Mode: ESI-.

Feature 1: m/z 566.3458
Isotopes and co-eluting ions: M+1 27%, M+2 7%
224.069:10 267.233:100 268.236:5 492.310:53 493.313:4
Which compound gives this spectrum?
The ion is C27H53NO9P-. Likely class: Glycerophospholipids. Estimated probability 1.00. It comes off at 2.8 min. Energy setting: 30.
Peak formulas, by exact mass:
224.069 = C7H15NO5P-
267.233 = C17H31O2-
492.310 = C24H47NO7P- loss of C3H6O2

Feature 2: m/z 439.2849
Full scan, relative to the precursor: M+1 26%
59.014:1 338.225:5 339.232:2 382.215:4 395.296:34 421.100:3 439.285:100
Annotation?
C28H39O4-; most likely C28H40O4 as [M-H]-. No structure assigned. Estimated probability 0.89. It comes off at 2.8 min. Energy setting: 30.
Peak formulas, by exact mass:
338.225 = C23H30O2-•
339.232 = C23H31O2-
382.215 = C24H30O4-•
395.296 = C27H39O2- loss of CO2
439.285 = precursor

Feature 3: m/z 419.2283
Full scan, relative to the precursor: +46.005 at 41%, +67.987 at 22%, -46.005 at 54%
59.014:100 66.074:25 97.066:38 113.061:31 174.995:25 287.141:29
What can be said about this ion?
The ion is C20H35O9-. Estimated probability 0.94. It comes off at 2.9 min. Energy setting: 30.
Peak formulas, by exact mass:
59.014 = C2H3O2-
97.066 = C6H9O-
113.061 = C6H9O2-

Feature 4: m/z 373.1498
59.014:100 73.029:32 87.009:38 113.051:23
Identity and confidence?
The ion is C17H25O9-. Estimated probability 0.90. It comes off at 2.9 min. Energy setting: 30.
Peak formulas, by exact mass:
59.014 = C2H3O2-
73.029 = C3H5O2-
87.009 = C3H3O3-

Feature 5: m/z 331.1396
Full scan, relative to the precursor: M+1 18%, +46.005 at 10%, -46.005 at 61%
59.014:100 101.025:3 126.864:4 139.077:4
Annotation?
The ion is C15H23O8-. Estimated probability 0.98. It comes off at 2.9 min. Energy setting: 30.
Peak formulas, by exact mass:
59.014 = C2H3O2-

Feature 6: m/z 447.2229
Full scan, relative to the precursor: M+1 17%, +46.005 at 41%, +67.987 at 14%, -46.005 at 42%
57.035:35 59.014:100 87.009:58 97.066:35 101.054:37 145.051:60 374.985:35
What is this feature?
Best ion formula, uncertain: C21H35O10-. Estimated probability 0.75. It comes off at 3.0 min. Energy setting: 30.
Peak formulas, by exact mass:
57.035 = C3H5O-
59.014 = C2H3O2-
87.009 = C3H3O3-
97.066 = C6H9O-
145.051 = C6H9O4-

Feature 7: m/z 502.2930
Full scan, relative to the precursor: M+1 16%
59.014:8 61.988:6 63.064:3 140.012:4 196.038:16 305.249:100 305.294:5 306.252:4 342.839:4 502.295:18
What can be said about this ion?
[M-H]- of LPE 20:3, C25H46NO7P (rule-based lipid annotation). It comes off at 3.0 min. Energy setting: 30.
Peak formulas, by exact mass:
59.014 = C2H3O2-
140.012 = C2H7NO4P-
196.038 = C5H11NO5P-
305.249 = C20H33O2-
502.295 = precursor

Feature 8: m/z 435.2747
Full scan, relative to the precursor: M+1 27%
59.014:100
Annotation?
The ion is C25H39O6-. Estimated probability 0.95. It comes off at 3.0 min. Energy setting: 30.
Peak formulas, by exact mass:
59.014 = C2H3O2-

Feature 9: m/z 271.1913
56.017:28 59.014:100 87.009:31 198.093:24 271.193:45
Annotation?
The ion is C15H27O4-. Estimated probability 0.92. It comes off at 3.1 min. Energy setting: 30.
Peak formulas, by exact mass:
59.014 = C2H3O2-
87.009 = C3H3O3-
271.193 = precursor

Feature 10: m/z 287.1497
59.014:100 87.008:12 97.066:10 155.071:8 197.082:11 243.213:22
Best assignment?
The ion is C14H23O6-. Estimated probability 0.97. It comes off at 3.1 min. Energy setting: 30.
Peak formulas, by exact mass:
59.014 = C2H3O2-
87.008 = C3H3O3-
97.066 = C6H9O-
155.071 = C8H11O3-
197.082 = C10H13O4- loss of C4H10O2

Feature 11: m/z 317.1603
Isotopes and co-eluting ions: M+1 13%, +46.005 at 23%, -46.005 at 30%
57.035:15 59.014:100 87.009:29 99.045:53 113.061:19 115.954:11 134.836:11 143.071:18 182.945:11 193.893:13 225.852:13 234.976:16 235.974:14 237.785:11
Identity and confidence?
The ion is C15H25O7-. Estimated probability 0.92. It comes off at 3.1 min. Energy setting: 30.
Peak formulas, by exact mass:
57.035 = C3H5O-
59.014 = C2H3O2-
87.009 = C3H3O3-
99.045 = C5H7O2-
113.061 = C6H9O2-
143.071 = C7H11O3-

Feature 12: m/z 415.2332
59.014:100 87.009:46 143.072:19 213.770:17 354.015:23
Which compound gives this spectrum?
The ion is C21H35O8-. Estimated probability 0.90. It comes off at 3.1 min. Energy setting: 30.
Peak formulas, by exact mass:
59.014 = C2H3O2-
87.009 = C3H3O3-
143.072 = C7H11O3-

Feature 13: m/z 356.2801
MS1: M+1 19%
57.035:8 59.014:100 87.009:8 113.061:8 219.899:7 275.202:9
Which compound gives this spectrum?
The ion is C20H38NO4-. Estimated probability 0.96. It comes off at 3.1 min. Energy setting: 30.
Peak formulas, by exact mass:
57.035 = C3H5O-
59.014 = C2H3O2-
87.009 = C3H3O3-
113.061 = C6H9O2-
275.202 = C18H27O2- loss of C2H11NO2

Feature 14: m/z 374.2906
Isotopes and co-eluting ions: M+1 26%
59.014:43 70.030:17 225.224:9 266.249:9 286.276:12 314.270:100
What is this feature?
The ion is C20H40NO5-. Likely class: Carboxylic acids and derivatives. Estimated probability 1.00. It comes off at 3.1 min. Energy setting: 30.
Peak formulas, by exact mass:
59.014 = C2H3O2-
70.030 = C3H4NO-
266.249 = C17H32NO-
286.276 = C17H36NO2- loss of C3H4O3
314.270 = C18H36NO3- loss of C2H4O2

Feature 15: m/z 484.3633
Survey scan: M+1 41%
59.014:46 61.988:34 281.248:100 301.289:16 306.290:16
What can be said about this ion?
Precursor ion composition C27H50NO6-; no structure assigned. It comes off at 3.1 min. Energy setting: 30.
Peak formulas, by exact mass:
59.014 = C2H3O2-
281.248 = C18H33O2-
301.289 = C22H37-

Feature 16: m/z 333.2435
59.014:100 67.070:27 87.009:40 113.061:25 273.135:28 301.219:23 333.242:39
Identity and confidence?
The ion is C21H33O3-. Estimated probability 0.99. It comes off at 3.1 min. Energy setting: 30.
Peak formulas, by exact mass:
59.014 = C2H3O2-
87.009 = C3H3O3-
113.061 = C6H9O2-
333.242 = precursor

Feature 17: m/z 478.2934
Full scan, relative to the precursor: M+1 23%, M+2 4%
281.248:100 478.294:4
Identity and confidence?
C23H45NO7P-; most likely C23H46NO7P as [M-H]-. No structure assigned. Likely class: Glycerophospholipids. Estimated probability 1.00. It comes off at 3.2 min. Energy setting: 30.
Peak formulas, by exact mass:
281.248 = C18H33O2-
478.294 = precursor

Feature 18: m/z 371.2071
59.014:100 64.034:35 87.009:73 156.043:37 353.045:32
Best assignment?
The ion is C19H31O7-. Estimated probability 0.91. It comes off at 3.2 min. Energy setting: 30.
Peak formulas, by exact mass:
59.014 = C2H3O2-
87.009 = C3H3O3-
156.043 = C7H8O4-•

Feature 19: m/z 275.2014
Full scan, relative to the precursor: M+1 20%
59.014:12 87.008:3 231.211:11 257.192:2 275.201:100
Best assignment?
C18H27O2-; most likely C18H28O2 as [M-H]-. No structure assigned. Likely class: Fatty Acyls. Estimated probability 0.98. It comes off at 3.2 min. Energy setting: 30.
Peak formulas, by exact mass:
59.014 = C2H3O2-
231.211 = C17H27- loss of CO2
275.201 = precursor

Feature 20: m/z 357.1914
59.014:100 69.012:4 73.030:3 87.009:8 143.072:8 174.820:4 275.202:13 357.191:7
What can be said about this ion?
The ion is C18H29O7-. Estimated probability 0.99. It comes off at 3.2 min. Energy setting: 30.
Peak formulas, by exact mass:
59.014 = C2H3O2-
87.009 = C3H3O3-
143.072 = C7H11O3-
357.191 = precursor

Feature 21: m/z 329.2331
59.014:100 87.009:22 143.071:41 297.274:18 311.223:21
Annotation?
The ion is C18H33O5-. Estimated probability 0.99. It comes off at 3.2 min. Energy setting: 30.
Peak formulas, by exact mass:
59.014 = C2H3O2-
87.009 = C3H3O3-
143.071 = C7H11O3-
311.223 = C18H31O4- loss of H2O

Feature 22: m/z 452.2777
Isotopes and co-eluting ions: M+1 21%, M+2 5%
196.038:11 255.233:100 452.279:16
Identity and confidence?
Level 3: LPE 16:0 | C21H44NO7P | [M-H]-. It comes off at 3.3 min. Energy setting: 30.
Peak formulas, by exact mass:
196.038 = C5H11NO5P-
255.233 = C16H31O2-
452.279 = precursor

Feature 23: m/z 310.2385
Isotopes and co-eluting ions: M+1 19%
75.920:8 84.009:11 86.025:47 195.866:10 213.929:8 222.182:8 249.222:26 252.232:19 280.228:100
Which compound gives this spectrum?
The ion is C18H32NO3-. Estimated probability 0.98. It comes off at 3.3 min. Energy setting: 30.
Peak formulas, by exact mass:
84.009 = C3H2NO2-
86.025 = C3H4NO2-
249.222 = C17H29O- loss of CH3NO2
252.232 = C16H30NO- loss of C2H2O2
280.228 = C17H30NO2- loss of CH2O

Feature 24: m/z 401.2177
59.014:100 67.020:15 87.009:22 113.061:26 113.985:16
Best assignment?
The ion is C20H33O8-. Estimated probability 0.97. It comes off at 3.3 min. Energy setting: 30.
Peak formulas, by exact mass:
59.014 = C2H3O2-
87.009 = C3H3O3-
113.061 = C6H9O2-

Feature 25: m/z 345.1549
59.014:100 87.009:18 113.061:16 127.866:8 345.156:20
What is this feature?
The ion is C16H25O8-. Estimated probability 0.97. It comes off at 3.4 min. Energy setting: 30.
Peak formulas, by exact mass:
59.014 = C2H3O2-
87.009 = C3H3O3-
113.061 = C6H9O2-
345.156 = precursor

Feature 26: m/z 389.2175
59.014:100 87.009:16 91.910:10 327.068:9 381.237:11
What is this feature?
The ion is C19H33O8-. Estimated probability 0.95. It comes off at 3.4 min. Energy setting: 30.
Peak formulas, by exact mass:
59.014 = C2H3O2-
87.009 = C3H3O3-

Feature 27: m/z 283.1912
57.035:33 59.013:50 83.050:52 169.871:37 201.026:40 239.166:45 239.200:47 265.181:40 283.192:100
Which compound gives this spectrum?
The ion is C16H27O4-. Estimated probability 0.99. It comes off at 3.4 min. Energy setting: 30.
Peak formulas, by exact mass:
57.035 = C3H5O-
59.013 = C2H3O2-
83.050 = C5H7O-
239.166 = C14H23O3- loss of C2H4O
265.181 = C16H25O3- loss of H2O
283.192 = precursor

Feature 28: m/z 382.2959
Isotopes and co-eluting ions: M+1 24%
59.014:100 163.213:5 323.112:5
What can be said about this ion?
The ion is C22H40NO4-. Estimated probability 0.98. It comes off at 3.4 min. Energy setting: 30.
Peak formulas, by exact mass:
59.014 = C2H3O2-

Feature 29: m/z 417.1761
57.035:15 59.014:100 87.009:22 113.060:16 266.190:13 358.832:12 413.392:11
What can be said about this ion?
The ion is C19H29O10-. Estimated probability 0.98. It comes off at 3.4 min. Energy setting: 30.
Peak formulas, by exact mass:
57.035 = C3H5O-
59.014 = C2H3O2-
87.009 = C3H3O3-
113.060 = C6H9O2-

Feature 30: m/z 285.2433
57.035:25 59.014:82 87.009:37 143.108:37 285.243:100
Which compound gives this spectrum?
The ion is C17H33O3-. Estimated probability 0.91. It comes off at 3.5 min. Energy setting: 30.
Peak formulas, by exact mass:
57.035 = C3H5O-
59.014 = C2H3O2-
87.009 = C3H3O3-
143.108 = C8H15O2-
285.243 = precursor

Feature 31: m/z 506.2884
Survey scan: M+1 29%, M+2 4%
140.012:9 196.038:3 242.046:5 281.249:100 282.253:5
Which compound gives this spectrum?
C24H45NO8P-; most likely C24H46NO8P as [M-H]-. No structure assigned. Likely class: Glycerophospholipids. Estimated probability 0.98. It comes off at 3.5 min. Energy setting: 30.
Peak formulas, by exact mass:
140.012 = C2H7NO4P-
281.249 = C18H33O2-
Chance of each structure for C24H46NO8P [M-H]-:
0.15 CCCCCCCCC=CCCCCCCCC(=O)OCC(COP(=O)(O)OCCN)OC=O (in silico)
0.08 CCCCCCCCC=CCCCCCCCC(=O)OC(COC=O)COP(=O)(O)OCCN (in silico)
0.77 something else

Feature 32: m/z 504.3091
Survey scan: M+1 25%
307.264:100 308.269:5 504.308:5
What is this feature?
C25H47NO7P-; most likely C25H48NO7P as [M-H]-. No structure assigned. Likely class: Glycerophospholipids. Estimated probability 0.99. It comes off at 3.5 min. Energy setting: 30.
Peak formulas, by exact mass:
307.264 = C20H35O2-
504.308 = precursor

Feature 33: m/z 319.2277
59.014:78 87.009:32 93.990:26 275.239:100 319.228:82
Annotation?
C20H31O3-; most likely C20H32O3 as [M-H]-. No structure assigned. Estimated probability 0.95. It comes off at 3.5 min. Energy setting: 30.
Peak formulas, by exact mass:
59.014 = C2H3O2-
87.009 = C3H3O3-
275.239 = C19H31O- loss of CO2
319.228 = precursor

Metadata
Organism or sample type: Caenorhabditis elegans
Mass spectrometer: Thermo Orbitrap ID-X Tribrid
Sample metadata: time: day 1 adult; material: whole worms (day 1 adults); method: negative mode lipidomics, C18; genotype: wild type; medium: NGM plates with OP50, 51 mM NaCl; chromatography: Reversed phase; Thermo Accucore Vanquish C18+ UHPLC (100 x 2.1mm, 1.5um)
Project: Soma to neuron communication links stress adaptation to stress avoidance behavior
